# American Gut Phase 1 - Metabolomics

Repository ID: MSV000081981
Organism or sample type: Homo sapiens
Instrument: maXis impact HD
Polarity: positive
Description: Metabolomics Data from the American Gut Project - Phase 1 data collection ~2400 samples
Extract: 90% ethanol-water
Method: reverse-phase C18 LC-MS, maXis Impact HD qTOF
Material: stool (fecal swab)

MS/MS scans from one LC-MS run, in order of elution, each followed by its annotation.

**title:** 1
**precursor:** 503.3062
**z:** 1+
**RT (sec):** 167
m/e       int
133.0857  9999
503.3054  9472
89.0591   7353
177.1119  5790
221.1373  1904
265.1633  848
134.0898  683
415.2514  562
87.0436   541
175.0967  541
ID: C22H46O12, seen as [M+H]+. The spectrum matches undecaethylene glycol, OCCOCCOCCOCCOCCOCCOCCOCCOCCOCCOCCO (MSI level 2). Compound class: Organooxygen compounds.
Peak formulas, by exact mass: m/z 87.0436 C4H7O2+; m/z 89.0591 C4H9O2+ from *CCOCCO; m/z 175.0967 C8H15O4+; m/z 221.1373 C10H21O5+ from *CCOCCOCCOCCOCCO; m/z 265.1633 C12H25O6+ from *CCOCCOCCOCCOCCOCCO; m/z 503.3054 C22H47O12+ precursor

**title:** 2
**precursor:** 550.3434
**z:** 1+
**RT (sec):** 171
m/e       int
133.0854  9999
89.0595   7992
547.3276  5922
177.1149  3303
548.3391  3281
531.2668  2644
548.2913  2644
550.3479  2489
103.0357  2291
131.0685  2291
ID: Ion formula C23H52NO13+; adduct and structure open. Confidence 0.98.
Peak formulas, by exact mass: m/z 89.0595 C4H9O2+; m/z 550.3479 C23H52NO13+ precursor

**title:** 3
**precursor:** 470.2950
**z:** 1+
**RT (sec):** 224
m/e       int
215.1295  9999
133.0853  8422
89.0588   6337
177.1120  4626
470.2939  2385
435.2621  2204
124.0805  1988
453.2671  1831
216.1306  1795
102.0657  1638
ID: Ion formula C21H44NO10+; adduct and structure open. Confidence 0.95.
Peak formulas, by exact mass: m/z 89.0588 C4H9O2+; m/z 215.1295 C14H17NO+•; m/z 453.2671 C21H41O10+; m/z 470.2939 C21H44NO10+ precursor

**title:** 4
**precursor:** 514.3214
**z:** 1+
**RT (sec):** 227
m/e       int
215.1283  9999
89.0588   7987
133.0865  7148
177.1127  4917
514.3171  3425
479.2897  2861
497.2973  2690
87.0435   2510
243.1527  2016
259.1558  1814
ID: C23H48NO11+; most likely C23H44O11 as [M+NH4]+. No structure assigned. Confidence 0.91.
Chance of each structure for C23H44O11 [M+NH4]+: O=C(O)CCCCCCCC(=O)OCCOCCOCCOCCOCCOCCOCCO (in silico) 18%; none of these 82%
Peak formulas, by exact mass: m/z 87.0435 C4H7O2+; m/z 89.0588 C4H9O2+; m/z 215.1283 C11H19O4+; m/z 259.1558 C16H21NO2+•; m/z 497.2973 C23H45O11+; m/z 514.3171 C23H48NO11+ precursor

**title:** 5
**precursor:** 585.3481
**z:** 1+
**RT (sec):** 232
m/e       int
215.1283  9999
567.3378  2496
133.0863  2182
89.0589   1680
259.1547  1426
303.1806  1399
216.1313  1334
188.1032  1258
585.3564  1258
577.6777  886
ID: C27H53O13+; most likely C27H52O13 as [M+H]+. No structure assigned. Confidence 0.92.
Chance of each structure for C27H52O13 [M+H]+: O=C(O)CCCCCCCC(=O)OCCOCCOCCOCCOCCOCCOCCOCCOCCO (in silico) 17%; O=C(CCCCCCCC(=O)OCCOCCOCCOCCOCCO)OCCOCCOCCOCCO (in silico) 4%; none of these 79%
Peak formulas, by exact mass: m/z 89.0589 C4H9O2+; m/z 215.1283 C11H19O4+; m/z 259.1547 C13H23O5+; m/z 303.1806 C15H27O6+; m/z 567.3378 C27H51O12+

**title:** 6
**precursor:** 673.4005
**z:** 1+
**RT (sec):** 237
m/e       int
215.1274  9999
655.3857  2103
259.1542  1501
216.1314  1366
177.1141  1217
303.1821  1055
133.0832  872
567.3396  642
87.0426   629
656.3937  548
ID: C31H61O15+; most likely C31H60O15 as [M+H]+. No structure assigned. Confidence 0.94.
Chance of each structure for C31H60O15 [M+H]+: O=C(O)CCCCCCCC(=O)OCCOCCOCCOCCOCCOCCOCCOCCOCCOCCOCCO (in silico) 22%; none of these 78%
Peak formulas, by exact mass: m/z 215.1274 C11H19O4+; m/z 259.1542 C13H23O5+; m/z 567.3396 C27H51O12+; m/z 655.3857 C31H59O14+

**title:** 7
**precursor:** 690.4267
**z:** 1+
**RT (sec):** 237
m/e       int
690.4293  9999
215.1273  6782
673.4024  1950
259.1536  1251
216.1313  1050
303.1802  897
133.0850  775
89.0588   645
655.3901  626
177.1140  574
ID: C31H64NO15+; most likely C31H60O15 as [M+NH4]+. No structure assigned. Confidence 0.93.
Chance of each structure for C31H60O15 [M+NH4]+: O=C(O)CCCCCCCC(=O)OCCOCCOCCOCCOCCOCCOCCOCCOCCOCCOCCO (in silico) 19%; none of these 81%
Peak formulas, by exact mass: m/z 89.0588 C4H9O2+; m/z 215.1273 C11H19O4+; m/z 259.1536 C13H23O5+; m/z 303.1802 C15H27O6+; m/z 655.3901 C31H59O14+; m/z 673.4024 C31H61O15+; m/z 690.4293 C31H64NO15+ precursor

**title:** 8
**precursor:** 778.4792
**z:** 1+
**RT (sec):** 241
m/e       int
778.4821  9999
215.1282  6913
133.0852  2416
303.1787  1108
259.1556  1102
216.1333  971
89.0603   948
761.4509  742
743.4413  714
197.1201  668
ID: C35H72NO17+; most likely C35H68O17 as [M+NH4]+. No structure assigned. Confidence 0.93.
Chance of each structure for C35H68O17 [M+NH4]+: O=C(O)CCCCCCCC(=O)OCCOCCOCCOCCOCCOCCOCCOCCOCCOCCOCCOCCOCCO (in silico) 22%; none of these 78%
Peak formulas, by exact mass: m/z 89.0603 C4H9O2+; m/z 215.1282 C11H19O4+; m/z 259.1556 C16H21NO2+•; m/z 303.1787 C15H27O6+; m/z 743.4413 C35H67O16+; m/z 761.4509 C35H69O17+; m/z 778.4821 C35H72NO17+ precursor

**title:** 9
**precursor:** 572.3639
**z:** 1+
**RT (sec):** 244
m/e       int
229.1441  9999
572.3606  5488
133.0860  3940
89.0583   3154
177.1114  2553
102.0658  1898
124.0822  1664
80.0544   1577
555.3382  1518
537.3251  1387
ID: C26H54NO12+; most likely C26H50O12 as [M+NH4]+. No structure assigned. Confidence 0.92.
Chance of each structure for C26H50O12 [M+NH4]+: O=C(O)CCCCCCCCC(=O)OCCOCCOCCOCCOCCOCCOCCOCCO (in silico) 17%; O=C(CCCCCCCCC(=O)OCCOCCOCCOCCO)OCCOCCOCCOCCO 4%; none of these 79%
Peak formulas, by exact mass: m/z 229.1441 C12H21O4+; m/z 537.3251 C26H49O11+; m/z 555.3382 C26H51O12+; m/z 572.3606 C26H54NO12+ precursor

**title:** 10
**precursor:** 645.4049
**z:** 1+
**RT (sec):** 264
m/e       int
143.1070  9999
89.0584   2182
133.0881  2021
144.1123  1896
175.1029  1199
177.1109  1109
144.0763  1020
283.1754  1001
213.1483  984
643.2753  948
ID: Ion formula C30H61O14+; adduct and structure open. Confidence 0.93.
Peak formulas, by exact mass: m/z 143.1070 C8H15O2+; m/z 213.1483 C12H21O3+; m/z 283.1754 C12H27O7+

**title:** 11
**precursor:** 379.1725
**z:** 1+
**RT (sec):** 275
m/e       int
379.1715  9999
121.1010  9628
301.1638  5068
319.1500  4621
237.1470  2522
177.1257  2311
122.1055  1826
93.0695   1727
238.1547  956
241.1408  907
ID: C18H28NaO7+; most likely C18H28O7 as [M+Na]+. No structure assigned. Confidence 0.95.
Peak formulas, by exact mass: m/z 93.0695 C7H9+; m/z 121.1010 C9H13+; m/z 177.1257 C10H18NaO+; m/z 241.1408 C11H22NaO4+; m/z 301.1638 C15H25O6+; m/z 319.1500 C16H24NaO5+; m/z 379.1715 C18H28NaO7+ precursor

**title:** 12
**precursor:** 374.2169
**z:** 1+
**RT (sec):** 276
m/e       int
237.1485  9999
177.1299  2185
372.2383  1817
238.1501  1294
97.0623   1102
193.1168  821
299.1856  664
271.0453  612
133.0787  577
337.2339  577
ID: Ion formula C18H32NO7+; adduct and structure open. Confidence 0.94.
Peak formulas, by exact mass: m/z 237.1485 C14H21O3+; m/z 299.1856 C16H27O5+

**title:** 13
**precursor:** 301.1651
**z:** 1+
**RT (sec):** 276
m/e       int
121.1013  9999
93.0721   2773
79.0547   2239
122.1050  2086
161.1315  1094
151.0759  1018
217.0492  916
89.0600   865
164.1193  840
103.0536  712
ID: Ion formula C15H25O6+; adduct and structure open. Confidence 0.90.
Peak formulas, by exact mass: m/z 79.0547 C6H7+; m/z 89.0600 C4H9O2+; m/z 103.0536 C8H7+; m/z 121.1013 C9H13+; m/z 151.0759 C9H11O2+; m/z 161.1315 C12H17+

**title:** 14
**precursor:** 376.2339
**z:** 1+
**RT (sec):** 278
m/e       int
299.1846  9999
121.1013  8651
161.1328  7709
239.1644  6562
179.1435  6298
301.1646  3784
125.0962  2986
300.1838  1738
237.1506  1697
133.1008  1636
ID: C18H34NO7+; most likely C18H30O7 as [M+NH4]+. No structure assigned. Confidence 0.94.
Peak formulas, by exact mass: m/z 121.1013 C9H13+; m/z 125.0962 C8H13O+; m/z 161.1328 C12H17+; m/z 179.1435 C12H19O+; m/z 239.1644 C14H23O3+; m/z 299.1846 C16H27O5+; m/z 301.1646 C15H25O6+

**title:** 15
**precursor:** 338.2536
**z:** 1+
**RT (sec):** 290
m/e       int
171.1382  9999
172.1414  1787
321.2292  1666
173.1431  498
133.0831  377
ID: Ion formula C16H36NO6+; adduct and structure open. This ion alone may not settle the call. Confidence 0.98.
Peak formulas, by exact mass: m/z 171.1382 C10H19O2+

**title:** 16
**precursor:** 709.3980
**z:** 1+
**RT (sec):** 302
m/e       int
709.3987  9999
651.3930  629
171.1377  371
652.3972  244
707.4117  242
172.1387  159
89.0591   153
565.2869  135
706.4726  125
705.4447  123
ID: C32H62NaO15+; most likely C32H62O15 as [M+Na]+. No structure assigned. Likely class: Carboxylic acids and derivatives. This ion alone may not settle the call. Confidence 0.90.
Peak formulas, by exact mass: m/z 89.0591 C4H9O2+; m/z 171.1377 C10H19O2+; m/z 709.3987 C32H62NaO15+ precursor

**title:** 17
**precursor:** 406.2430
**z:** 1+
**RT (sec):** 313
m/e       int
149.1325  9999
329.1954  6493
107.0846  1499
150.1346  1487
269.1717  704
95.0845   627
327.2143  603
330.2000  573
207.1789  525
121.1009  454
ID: C19H36NO8+; most likely C19H32O8 as [M+NH4]+. No structure assigned. Confidence 0.96.
Peak formulas, by exact mass: m/z 95.0845 C7H11+; m/z 107.0846 C8H11+; m/z 121.1009 C9H13+; m/z 149.1325 C11H17+; m/z 327.2143 C18H31O5+; m/z 329.1954 C17H29O6+

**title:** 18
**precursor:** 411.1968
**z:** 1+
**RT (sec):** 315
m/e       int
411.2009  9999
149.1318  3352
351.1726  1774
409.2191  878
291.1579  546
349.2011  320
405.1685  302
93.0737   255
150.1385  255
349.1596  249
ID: C19H32NaO8+; most likely C19H32O8 as [M+Na]+. No structure assigned. Likely class: Carboxylic acids and derivatives. Confidence 0.91.
Peak formulas, by exact mass: m/z 149.1318 C11H17+; m/z 349.1596 C17H26NaO6+; m/z 411.2009 C19H32NaO8+ precursor

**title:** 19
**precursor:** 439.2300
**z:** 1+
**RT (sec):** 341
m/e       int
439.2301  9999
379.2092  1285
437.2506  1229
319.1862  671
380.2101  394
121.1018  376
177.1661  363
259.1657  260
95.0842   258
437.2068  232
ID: C21H36NaO8+; most likely C21H36O8 as [M+Na]+. No structure assigned. Likely class: Carboxylic acids and derivatives. Confidence 0.96.
Peak formulas, by exact mass: m/z 121.1018 C9H13+; m/z 259.1657 C15H24NaO2+; m/z 319.1862 C17H28NaO4+; m/z 379.2092 C19H32NaO6+; m/z 439.2301 C21H36NaO8+ precursor

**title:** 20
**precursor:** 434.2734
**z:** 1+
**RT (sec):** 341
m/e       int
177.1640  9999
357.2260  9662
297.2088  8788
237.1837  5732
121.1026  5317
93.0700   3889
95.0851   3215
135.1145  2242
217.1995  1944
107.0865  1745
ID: Ion formula C21H40NO8+; adduct and structure open. Likely class: Carboxylic acids and derivatives. Confidence 1.00.
Peak formulas, by exact mass: m/z 93.0700 C7H9+; m/z 95.0851 C7H11+; m/z 177.1640 C13H21+; m/z 237.1837 C15H25O2+; m/z 297.2088 C20H27NO+•; m/z 357.2260 C19H33O6+

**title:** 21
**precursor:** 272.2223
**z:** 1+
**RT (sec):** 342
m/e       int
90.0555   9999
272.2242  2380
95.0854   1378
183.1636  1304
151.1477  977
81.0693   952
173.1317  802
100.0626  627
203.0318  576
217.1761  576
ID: C15H30NO3+; most likely C15H29NO3 as [M+H]+. No structure assigned. Likely class: Carboxylic acids and derivatives. Confidence 0.90.
Peak formulas, by exact mass: m/z 81.0693 C6H9+; m/z 90.0555 C3H8NO2+; m/z 95.0854 C7H11+; m/z 151.1477 C11H19+; m/z 173.1317 C13H17+; m/z 272.2242 C15H30NO3+ precursor

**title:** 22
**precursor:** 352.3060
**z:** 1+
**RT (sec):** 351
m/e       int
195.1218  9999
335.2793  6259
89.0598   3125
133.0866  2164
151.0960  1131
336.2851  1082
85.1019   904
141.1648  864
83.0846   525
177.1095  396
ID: C18H42NO5+; most likely C18H38O5 as [M+NH4]+. No structure assigned. Likely class: Organooxygen compounds. Confidence 0.94.
Chance of each structure for C18H38O5 [M+NH4]+: 2-[2-[2-(2-decoxyethoxy)ethoxy]ethoxy]ethanol, CCCCCCCCCCOCCOCCOCCOCCO 37%; 2-[2-[2-[2-(8-methylnonoxy)ethoxy]ethoxy]ethoxy]ethanol, CC(C)CCCCCCCOCCOCCOCCOCCO 5%; none of these 58%
Peak formulas, by exact mass: m/z 83.0846 C6H11+; m/z 85.1019 C6H13+; m/z 151.0960 C6H15O4+; m/z 195.1218 C8H19O5+; m/z 335.2793 C18H39O5+

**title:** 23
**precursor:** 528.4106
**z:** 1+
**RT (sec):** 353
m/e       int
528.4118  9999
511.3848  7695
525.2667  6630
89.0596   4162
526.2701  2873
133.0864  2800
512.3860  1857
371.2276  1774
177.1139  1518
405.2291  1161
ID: C26H58NO9+; most likely C26H54O9 as [M+NH4]+. No structure assigned. Likely class: Organooxygen compounds. Confidence 0.99.
Chance of each structure for C26H54O9 [M+NH4]+: CCCCCCCCCCOCCOCCOCCOCCOCCOCCOCCOCCO 45%; CC(C)CCCCCCCOCCOCCOCCOCCOCCOCCOCCOCCO 5%; CCCCCC(CCC)COCCOCCOCCOCCOCCOCCOCCOCCO 4%; none of these 46%
Peak formulas, by exact mass: m/z 89.0596 C4H9O2+; m/z 371.2276 C16H35O9+; m/z 511.3848 C26H55O9+; m/z 528.4118 C26H58NO9+ precursor

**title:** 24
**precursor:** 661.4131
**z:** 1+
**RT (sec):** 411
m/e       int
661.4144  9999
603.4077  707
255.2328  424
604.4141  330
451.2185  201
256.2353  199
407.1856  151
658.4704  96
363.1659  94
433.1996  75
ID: C32H62NaO12+; most likely C32H62O12 as [M+Na]+. No structure assigned. Likely class: Carboxylic acids and derivatives. Confidence 0.99.
Chance of each structure for C32H62O12 [M+Na]+: CCCCCCCCCCCCCC(=O)OCCOCCOCCOCCOCCOCCOCCOCCOCC(=O)O (in silico) 23%; none of these 77%
Peak formulas, by exact mass: m/z 255.2328 C16H31O2+; m/z 363.1659 C16H27O9+; m/z 407.1856 C16H32NaO10+; m/z 451.2185 C20H35O11+; m/z 661.4144 C32H62NaO12+ precursor

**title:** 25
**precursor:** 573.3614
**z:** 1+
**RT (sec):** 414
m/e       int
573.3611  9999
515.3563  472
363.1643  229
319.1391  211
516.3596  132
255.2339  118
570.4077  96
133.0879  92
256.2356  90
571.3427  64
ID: C28H54NaO10+; most likely C28H54O10 as [M+Na]+. No structure assigned. Confidence 0.91.
Chance of each structure for C28H54O10 [M+Na]+: CCCCCCCCCCCCCC(=O)OCCOCCOCCOCCOCCOCCOCC(=O)O (in silico) 22%; none of these 78%
Peak formulas, by exact mass: m/z 319.1391 C14H23O8+; m/z 363.1643 C16H27O9+; m/z 573.3611 C28H54NaO10+ precursor

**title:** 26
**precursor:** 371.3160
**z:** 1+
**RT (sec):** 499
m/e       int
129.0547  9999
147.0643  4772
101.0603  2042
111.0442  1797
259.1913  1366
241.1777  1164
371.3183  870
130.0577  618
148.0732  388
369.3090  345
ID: C22H42O4, [M+H]+: Di(2-ethylhexyl) adipate or an isomer (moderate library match). CCCCC(CC)COC(=O)CCCCC(=O)OCC(CC)CCCC.
Peak formulas, by exact mass: m/z 101.0603 C5H9O2+; m/z 111.0442 C6H7O2+; m/z 129.0547 C6H9O3+; m/z 147.0643 C6H11O4+; m/z 259.1913 C14H27O4+; m/z 371.3183 C22H43O4+ precursor

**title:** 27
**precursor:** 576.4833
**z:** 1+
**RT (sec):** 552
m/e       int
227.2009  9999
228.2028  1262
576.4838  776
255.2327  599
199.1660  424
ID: Ion formula C32H66NO7+; adduct and structure open. This ion alone may not settle the call. Confidence 0.91.
Peak formulas, by exact mass: m/z 227.2009 C14H27O2+; m/z 255.2327 C16H31O2+; m/z 576.4838 C32H66NO7+ precursor
